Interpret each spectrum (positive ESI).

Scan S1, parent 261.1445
strong (>30%): 84.044 [C4H6NO+] 86.097 [C5H12N+] 132.102 [C6H14NO2+] 197.128 [C10H17N2O2+ (CH2O2 + H2O lost)]
medium (5-30%): 69.069 [C5H9+] 83.061 [C4H7N2+] 87.101 95.087 [C7H11+] 102.055 [C4H8NO2+] 114.091 [C6H12NO+] 129.066 [C5H9N2O2+] 143.127 159.114 [C7H15N2O2+] 169.135 [C9H17N2O+ (C2H4O4 lost)] 242.150
weak (<5%): 123.082 198.130 203.103 [C8H15N2O4+ (C3H6O lost)]
What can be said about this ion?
C11H21N2O5+; most likely C11H20N2O5 as [M+H]+. No structure assigned. Retention 36 s.
Ranked candidates for C11H20N2O5 [M+H]+: Glu-Leu, CC(C)CC(NC(=O)C(N)CCC(=O)O)C(=O)O: 50% | glutamylisoleucine, CCC(C)C(NC(=O)C(N)CCC(=O)O)C(=O)O: 4% | not listed: 46%

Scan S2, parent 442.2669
strong (>30%): 230.113 [C9H16N3O4+]
medium (5-30%): 70.067 [C4H8N+] 86.097 [C5H12N+] 133.060 [C4H9N2O3+] 185.165 [C10H21N2O+] 187.028 188.072 [C11H10NO2+] 213.088 231.117 267.118
weak (<5%): 140.069 [C7H10NO2+] 203.064 [C7H11N2O5+] 223.095 253.140
Identity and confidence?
C20H36N5O6+; most likely C20H35N5O6 as [M+H]+. No structure assigned. Retention 52 s.
Ranked candidates for C20H35N5O6 [M+H]+: CCC(C)C(N)C(=O)NC(C(=O)N1CCCC1C(=O)NC(CC(N)=O)C(=O)O)C(C)C (in silico): 10% | CC(C)CC(N)C(=O)NC(C(=O)N1CCCC1C(=O)NC(CC(N)=O)C(=O)O)C(C)C (in silico): 7% | not listed: 83%

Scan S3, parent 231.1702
strong (>30%): 72.081 [C4H10N+] 86.097 [C5H12N+] 116.071 [C5H10NO2+]
medium (5-30%): 70.066 [C4H8N+] 79.056 [C6H7+] 87.095 97.064 [C6H9O+] 105.074 109.067 111.080 [C7H11O+] 115.077 [C6H11O2+] 117.074 119.085 [C9H11+] 132.101 [C6H14NO2+ (C5H9NO lost)] 137.098 142.079 151.075 179.057
Best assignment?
C11H23N2O3+; most likely C11H22N2O3 as [M+H]+. No structure assigned. Retention 55 s.

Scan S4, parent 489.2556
strong (>30%): 215.139 [C10H19N2O3+] 247.129 [C10H19N2O5+]
medium (5-30%): 86.098 102.055 [C4H8NO2+] 129.065 [C5H9N2O2+] 148.060 [C5H10NO4+] 197.128 [C10H17N2O2+] 216.142 223.094 243.133 [C11H19N2O4+] 248.132
weak (<5%): 72.081 [C4H10N+] 84.042 130.047 201.126 225.121 244.135 342.205
What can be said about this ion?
C21H37N4O9+; most likely C21H36N4O9 as [M+H]+. No structure assigned. Retention 94 s.
Ranked candidates for C21H36N4O9 [M+H]+: CC(C)CC(NC(=O)C(N)CCC(=O)O)C(=O)NC(C(=O)NC(CCC(=O)O)C(=O)O)C(C)C (in silico): 6% | CCC(C)C(NC(=O)C(N)CCC(=O)O)C(=O)NC(C(=O)NC(CCC(=O)O)C(=O)O)C(C)C (in silico): 4% | not listed: 90%

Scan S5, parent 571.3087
strong (>30%): 215.139 [C10H19N2O3+] 230.113 [C9H16N3O4+]
medium (5-30%): 197.128 [C10H17N2O2+] 213.087 231.116 243.134 329.183
weak (<5%): 70.066 [C4H8N+] 133.062 [C4H9N2O3+] 216.143 225.123 244.138
Identity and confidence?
C25H43N6O9+; most likely C25H42N6O9 as [M+H]+. No structure assigned. Class: Polypeptides. Retention 178 s.
Ranked candidates for C25H42N6O9 [M+H]+: CCC(C)C(NC(=O)C(N)CCC(=O)O)C(=O)NC(C(=O)N1CCCC1C(=O)NC(CC(N)=O)C(=O)O)C(C)C: 49% | not listed: 51%

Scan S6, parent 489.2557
strong (>30%): 86.097 [C5H12N+] 231.099 259.093
medium (5-30%): 84.044 [C4H6NO+] 87.098 102.056 [C4H8NO2+] 129.066 [C5H9N2O2+] 167.083 [C13H11+] 168.067 195.076 [C9H11N2O3+] 197.128 [C10H17N2O2+] 213.088 215.138 [C10H19N2O3+] 230.116 [C14H16NO2+] 231.170 [C11H23N2O3+] 232.103 241.082 [C10H13N2O5+] 260.094
What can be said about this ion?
C21H37N4O9+; most likely C21H36N4O9 as [M+H]+. No structure assigned. Retention 186 s.
Ranked candidates for C21H36N4O9 [M+H]+: CC(C)CC(NC(=O)C(CCC(=O)O)NC(=O)C(N)CCC(=O)O)C(=O)NC(C(=O)O)C(C)C (in silico): 8% | CCC(C)C(NC(=O)C(CCC(=O)O)NC(=O)C(N)CCC(=O)O)C(=O)NC(C(=O)O)C(C)C (in silico): 5% | not listed: 87%

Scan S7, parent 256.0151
strong (>30%): 256.015 [C9H8Cl2N5+ precursor]
medium (5-30%): 158.976 166.029 171.971 [C7H4Cl2N+ (C2H4N4 lost)] 186.982 [C7H5Cl2N2+ (C2H3N3 lost)] 210.982 212.980
weak (<5%): 151.018 156.960 160.974 165.021 [C8H6ClN2+ (CH2ClN3 lost)] 173.969 183.972 185.986 188.981 211.979 [C8H4Cl2N3+ (CH4N2 lost)] 220.038 [C9H7ClN5+ (HCl lost)] 229.004 [C8H7Cl2N4+ (HCN lost)]
Which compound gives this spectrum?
[M+H]+, C9H7Cl2N5, Nc1nnc(-c2cccc(Cl)c2Cl)c(N)n1, lamotrigine [level 2]. Retention 203 s.

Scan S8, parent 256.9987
strong (>30%): 186.982 [C7H5Cl2N2+ (C2H2N2O lost)] 229.003 [C8H7Cl2N4+ (CO lost)] 231.001 256.999 [C9H7Cl2N4O+ precursor]
medium (5-30%): 123.080 137.097 152.013 154.009 158.977 [C7H5Cl2+ (C2H2N4O lost)] 159.970 [C6H4Cl2N+ (C3H3N3O lost)] 160.973 161.969 166.029 171.968 174.967 188.978 194.036 211.976 [C8H4Cl2N3+ (CH3NO lost)]
Annotation?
C9H7Cl2N4O+; most likely C9H6Cl2N4O as [M+H]+. No structure assigned. Retention 231 s.
Ranked candidates for C9H6Cl2N4O [M+H]+: 3-amino-6-(2,3-dichlorophenyl)-4H-1,2,4-triazin-5-one, Nc1nnc(-c2cccc(Cl)c2Cl)c(=O)[nH]1: 48% | not listed: 52%

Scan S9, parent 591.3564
strong (>30%): 89.060 [C4H9O2+] 133.085 [C6H13O3+] 177.111 [C8H17O4+]
medium (5-30%): 87.044 [C4H7O2+] 131.069 [C6H11O3+] 134.088 175.096 [C8H15O4+] 267.158
weak (<5%): 90.064 117.090 [C6H13O2+] 267.120 329.152 351.174
Best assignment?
Level 3: C26H54O14 | [M+H]+ | HO-PEG13-OH or isomer | OCCOCCOCCOCCOCCOCCOCCOCCOCCOCCOCCOCCOCCO. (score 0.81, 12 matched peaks). Retention 234 s.

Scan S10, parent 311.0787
strong (>30%): 108.044 [C6H6NO+] 156.010 [C6H6NO2S+] 156.075 [C6H10N3O2+]
medium (5-30%): 92.049 [C6H6N+] 154.060 [C6H8N3O2+] 155.068 157.078 173.057 218.021 230.079 245.102 [C12H13N4O2+ (H2O2S lost)] 311.079 [C12H15N4O4S+ precursor]
weak (<5%): 127.050 141.052
Annotation?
Composition C12H15N4O4S+; not identified further. Retention 261 s.

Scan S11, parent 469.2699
strong (>30%): 89.059 102.066 133.084 177.110 345.141 [C18H26KO4+]
medium (5-30%): 73.029 [C3H5O2+] 80.054 87.044 [C4H7O2+] 124.080 144.074 209.077 221.134 [C17H17+] 299.135 346.143 393.204 437.233 466.229 467.241
Which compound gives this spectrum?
Composition C27H42KO4+; not identified further. This ion alone may not settle the call. Retention 285 s.

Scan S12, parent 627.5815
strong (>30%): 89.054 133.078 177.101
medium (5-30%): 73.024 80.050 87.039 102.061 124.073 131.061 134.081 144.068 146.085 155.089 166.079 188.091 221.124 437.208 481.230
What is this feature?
Not annotated. Retention 314 s.

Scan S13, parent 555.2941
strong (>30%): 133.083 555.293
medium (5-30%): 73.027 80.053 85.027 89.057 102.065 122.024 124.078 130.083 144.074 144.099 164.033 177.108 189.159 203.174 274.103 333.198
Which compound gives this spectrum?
Unknown. Retention 345 s.

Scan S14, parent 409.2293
strong (>30%): 409.230 [C24H34NaO4+ precursor]
medium (5-30%): 95.086 [C7H11+] 97.064 121.097 123.078 157.016 163.071 [C8H12NaO2+] 183.062 [C7H12NaO4+] 193.081 [C9H14NaO3+] 203.106 [C13H15O2+] 237.106 [C11H18NaO4+] 239.085 277.140 407.161 407.238
weak (<5%): 123.042 255.116 349.193
What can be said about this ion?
Composition C24H34NaO4+; not identified further. This ion alone may not settle the call. Retention 362 s.

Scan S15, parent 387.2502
strong (>30%): 145.100 [C11H13+] 197.131 [C15H17+] 199.147 [C15H19+] 239.178 [C18H23+] 323.234 [C23H31O+ (CH2O2 + H2O lost)]
medium (5-30%): 105.069 [C8H9+] 135.078 [C9H11O+] 146.104 147.115 [C11H15+] 159.114 201.161 209.131 [C16H17+] 211.146 [C16H19+] 253.193 [C19H25+] 305.223 [C23H29+ (CH6O4 lost)] 324.239 351.229 [C24H31O2+ (2 H2O lost)] 369.239 [C24H33O3+ (H2O lost)]
What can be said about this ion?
Composition C24H35O4+; not identified further. Retention 362 s.
Ranked candidates: 3a-7,12-diketo-cholanic-acid, CC(CCC(=O)O)C1CCC2C3C(=O)CC4CC(O)CCC4(C)C3CC(=O)C12C as [M+H-H2O]+: 10% | 3,12-Dioxo-5beta-chol-7-en-24-oic Acid, CC(CCC(=O)O)C1CCC2C3=CCC4CC(=O)CCC4(C)C3CC(=O)C21C as [M+H]+: 9% | not listed: 81%

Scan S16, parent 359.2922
strong (>30%): 81.070 [C6H9+] 95.085 [C7H11+] 107.085 [C8H11+] 109.100 [C8H13+] 121.100 [C9H13+] 135.116 [C10H15+] 149.131 [C11H17+] 163.147 [C12H19+] 359.289 [C24H39O2+ precursor]
medium (5-30%): 93.070 [C7H9+] 123.115 [C9H15+] 133.100 [C10H13+] 145.099 [C11H13+] 147.115 [C11H15+] 159.117 [C12H15+] 161.131 [C12H17+] 175.146 [C13H19+] 249.184 [C16H25O2+]
What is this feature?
Level 2: Lithocholic acid | C24H40O3 | [M+H-H2O]+ | CC(CCC(=O)O)C1CCC2C3CCC4CC(O)CCC4(C)C3CCC12C. Retention 369 s.

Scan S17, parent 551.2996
strong (>30%): 551.299 [C30H47O7S+ precursor]
medium (5-30%): 135.116 [C10H15+] 189.162 [C14H21+] 217.157 [C15H21O+] 235.167 [C15H23O2+] 263.162 [C16H23O3+] 317.209 [C20H29O3+] 407.328 453.334 [C30H45O3+ (H2O4S lost)] 471.344 [C30H47O4+ (SO3 lost)]
weak (<5%): 121.100 [C9H13+] 149.095 [C10H13O+] 161.131 [C12H17+] 175.147 [C13H19+] 177.162 [C13H21+] 271.203 [C19H27O+] 315.125 454.337
Which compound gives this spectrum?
C30H47O7S+; most likely C30H46O7S as [M+H]+. No structure assigned. Retention 372 s.
Ranked candidates for C30H46O7S [M+H]+: CC1(C(=O)O)CCC2(C)CCC3(C)C(=CC(=O)C4C5(C)CCC(OS(=O)(=O)O)C(C)(C)C5CCC43C)C2C1 (in silico): 20% | not listed: 80%

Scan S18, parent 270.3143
strong (>30%): 186.221 [C12H28N+ (C6H12 lost)] 270.314 [C18H40N+ precursor]
weak (<5%): 95.086 97.064 102.127 [C6H16N+] 109.064 109.102 115.075 123.079 133.101 137.057 139.005 139.111 145.102 159.116 175.027 184.205 [C12H26N+ (C6H14 lost)] 187.223
What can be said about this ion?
Composition C18H40N+; not identified further. Retention 400 s.

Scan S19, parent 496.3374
strong (>30%): 184.074
medium (5-30%): 97.065 [C6H9O+] 99.045 [C5H7O2+] 104.108 [C5H14NO+] 123.041 123.078 137.056 179.068 [C10H11O3+] 181.082 193.081 195.096 209.076 237.110 [C13H17O4+] 251.125 [C14H19O4+] 253.101 267.119 293.134 496.341 [C24H51NO7P+ precursor]
Best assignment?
LPC 16:0, C24H50NO7P, [M+H]+; lysophosphatidylcholine by its class-specific fragments. Retention 424 s.

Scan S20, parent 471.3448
strong (>30%): 471.345 [C30H47O4+ precursor]
medium (5-30%): 135.116 [C10H15+] 189.163 [C14H21+] 217.158 [C15H21O+] 235.168 [C15H23O2+] 317.210 [C20H29O3+]
weak (<5%): 95.086 [C7H11+] 121.100 [C9H13+] 123.042 133.100 [C10H13+] 149.096 [C10H13O+] 161.132 [C12H17+] 175.148 [C13H19+] 177.162 [C13H21+] 209.078 263.162 [C16H23O3+] 407.331 [C29H43O+ (CH2O2 + H2O lost)] 425.339 [C29H45O2+ (CH2O2 lost)]
Best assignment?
Level 2: enoxolone | C30H46O4 | [M+H]+ | CC1(C(=O)O)CCC2(C)CCC3(C)C(=CC(=O)C4C5(C)CCC(O)C(C)(C)C5CCC43C)C2C1 Ambiguous: CC1(C(=O)O)CCC2(C)CCC3(C)C(=C2C1)CC(=O)C1C2(C)CCC(O)C(C)(C)C2CCC13C fits too. Retention 437 s.

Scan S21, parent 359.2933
strong (>30%): 95.086 [C7H11+] 107.085 [C8H11+] 109.100 [C8H13+] 121.101 [C9H13+] 135.117 [C10H15+] 149.133 [C11H17+] 163.147 [C12H19+]
medium (5-30%): 81.069 [C6H9+] 93.070 [C7H9+] 119.085 [C9H11+] 133.099 [C10H13+] 135.080 [C9H11O+] 147.116 [C11H15+] 161.132 [C12H17+] 177.126 [C12H17O+] 177.165 [C13H21+] 209.078 359.295 [C24H39O2+ precursor]
What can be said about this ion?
Composition C24H39O2+; not identified further. Retention 444 s.

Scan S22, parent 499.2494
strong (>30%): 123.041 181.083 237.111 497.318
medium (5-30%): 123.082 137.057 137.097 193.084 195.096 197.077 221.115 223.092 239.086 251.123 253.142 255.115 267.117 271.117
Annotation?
Unknown. Retention 455 s.

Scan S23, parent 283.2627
strong (>30%): 69.071 [C5H9+] 79.055 [C6H7+] 81.071 [C6H9+] 83.085 [C6H11+] 93.070 [C7H9+] 95.086 [C7H11+] 97.066 [C6H9O+] 97.101 [C7H13+] 107.086 [C8H11+] 109.101 [C8H13+] 111.080 [C7H11O+] 121.101 [C9H13+] 123.081 135.116 [C10H15+] 149.131 [C11H17+] 163.146
medium (5-30%): 111.116 [C8H15+] 139.113 [C9H15O+]
Best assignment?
C18H35O2+; most likely C18H34O2 as [M+H]+. No structure assigned. Retention 455 s.

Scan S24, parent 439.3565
strong (>30%): 95.086 [C7H11+] 109.100 [C8H13+] 119.086 [C9H11+] 121.102 [C9H13+] 123.041 123.080 133.101 [C10H13+] 135.116 [C10H15+] 149.133 [C11H17+] 159.117 [C12H15+] 161.132 [C12H17+] 175.147 [C13H19+] 187.146 [C14H19+] 219.172 [C15H23O+] 237.107 245.188 [C17H25O+] 273.220 [C19H29O+] 285.220 [C20H29O+]
What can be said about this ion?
Composition C30H47O2+; not identified further. Retention 474 s.

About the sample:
Source: Homo sapiens
MS platform: maXis
Method: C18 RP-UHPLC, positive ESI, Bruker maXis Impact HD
Material: feces (swab extract)
Extract: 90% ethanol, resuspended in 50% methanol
Project: feeding study
MassIVE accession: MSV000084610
